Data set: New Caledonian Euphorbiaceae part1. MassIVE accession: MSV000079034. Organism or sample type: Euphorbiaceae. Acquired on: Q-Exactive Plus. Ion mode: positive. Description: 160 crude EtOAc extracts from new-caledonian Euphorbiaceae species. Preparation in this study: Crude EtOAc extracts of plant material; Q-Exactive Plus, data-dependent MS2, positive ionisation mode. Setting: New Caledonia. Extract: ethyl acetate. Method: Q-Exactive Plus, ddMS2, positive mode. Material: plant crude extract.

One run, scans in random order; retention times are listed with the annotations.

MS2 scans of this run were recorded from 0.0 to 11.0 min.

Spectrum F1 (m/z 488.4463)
55.0547:25[C4H7+] 57.0707:14[C4H9+] 67.0546:25[C5H7+] 69.0704:71[C5H9+] 79.0546:14[C6H7+] 81.0703:100[C6H9+] 83.0857:34[C6H11+] 93.0705:57[C7H9+] 95.0858:89[C7H11+] 105.0703:25[C8H9+] 107.0858:82[C8H11+] 109.1013:74[C8H13+] 119.0857:36[C9H11+] 121.1012:73 123.1168:16 133.1011:26 135.1166:42 145.1012:12 147.1166:32 149.1322:12[C11H17+] 151.0751:11 159.1162:25 161.1320:28[C12H17+] 163.1483:13[C12H19+] 169.0855:9 171.1169:11 173.1324:10 175.1476:12[C13H19+]
Spectrum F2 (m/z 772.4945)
365.2527:3[C17H34N4NaO3+] 391.2680:1 445.3156:6 491.3198:5 504.3552:3 558.3215:5[C22H45N7NaO8+] 559.3568:6 561.3748:1[C27H50N6NaO5+] 574.3730:1 587.3493:5 588.3409:1 589.4083:5 630.3858:6 631.4120:6 643.4086:1 654.4271:1 656.4456:3 659.4148:3 672.4417:52[C33H59N7NaO6+] 673.4474:12 700.4364:97[C34H59N7NaO7+ loss of C4H8O] 701.4395:22 726.4893:4[C37H65N7NaO6+ loss of CH2O2] 744.4984:31[C37H67N7NaO7+ loss of CO] 745.5031:8 754.4849:12[C38H65N7NaO7+ loss of H2O] 755.4881:4 772.4938:100[C38H67N7NaO8+ (precursor)]
Spectrum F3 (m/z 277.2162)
55.0549:30[C4H7+] 67.0548:57[C5H7+] 69.0704:35[C5H9+] 71.0859:26[C5H11+] 79.0546:47[C6H7+] 81.0703:81[C6H9+] 83.0859:24[C6H11+] 91.0545:20[C7H7+] 93.0701:100[C7H9+] 95.0858:47[C7H11+] 97.0648:8[C6H9O+] 99.0808:19[C6H11O+] 105.0698:30[C8H9+] 107.0857:54[C8H11+] 109.1012:35[C8H13+] 111.0807:18[C7H11O+] 119.0855:33[C9H11+] 121.1010:43 125.0959:8 131.0852:8[C10H11+] 133.1010:25 135.1166:46 145.1012:15 147.1167:23 149.1321:24[C11H17+] 161.1320:14[C12H17+] 171.1165:15 277.2158:68[C18H29O2+ (precursor)]
Spectrum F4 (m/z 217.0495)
105.0699:1 115.0540:1[C9H7+] 117.0696:1[C9H9+ loss of C3O4] 131.0852:1 143.0851:1 157.0105:1 157.1013:1 159.1164:2 161.0593:1[C10H9O2+ loss of C2O2] 161.0954:1 173.0595:4[C11H9O2+ loss of CO2] 188.0466:1 189.0545:1[C11H9O3+ loss of CO] 199.1476:1 201.0179:1 202.0257:42[C11H6O4+•] 203.0291:4 217.0492:100[C12H9O4+ (precursor)]
Spectrum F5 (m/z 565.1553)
73.0289:8[C3H5O2+] 77.9087:3 206.1267:3 271.0615:4[C15H11O5+] 283.0302:5 283.0599:92[C16H11O5+] 284.0651:5 309.0776:5 313.0707:100[C17H13O6+] 314.0727:12 322.9883:4 323.0910:19[C19H15O5+] 337.0706:59[C19H13O6+] 349.0722:8 361.0692:17 367.0826:5[C20H15O7+] 379.0798:19 397.0907:5

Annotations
F1 (488.4463): C32H57NO2, [M+H]+: CC(C)CCCC(C)C1CCC2C3CCC4CC(NC(C(=O)O)C(C)C)CCC4(C)C3CCC12C or an isomer (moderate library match). Retention 8.3 min.
F2 (772.4945): Tentative: Comptonellin A (C38H67N7O8, [M+Na]+), C=CC(C)CC1NC(=O)C(CC(C)C)N(C)C(=O)C(C)N(C)C(=O)C(C(C)CC)NC(=O)C(C(O)C(C)C)NC(=O)C(C)N(C)C(=O)C(C)N(C)C1=O, or a close isomer. Retention 5.5 min.
F3 (277.2162): [M+H-H2O]+ of FA 18:3;O, C18H30O3; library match, given at the level the spectrum supports. Only the carbons, unsaturation and extra oxygens of the chain are known. Retention 3.6 min.
F4 (217.0495): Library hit: Bergapten; C12H8O4; [M+H]+; COc1c2ccoc2cc2oc(=O)ccc12. Retention 3.6 min.
F5 (565.1553): Level 2: Isovitexin 2''-O-arabinoside | C26H28O14 | [M+H]+ | O=c1cc(-c2ccc(O)cc2)oc2cc(O)c(C3OC(CO)C(O)C(O)C3OC3OCC(O)C(O)C3O)c(O)c12 Stereochemistry is not determined. Belongs to Phenylpropanoids and polyketides / Flavonoids. Retention 1.9 min.
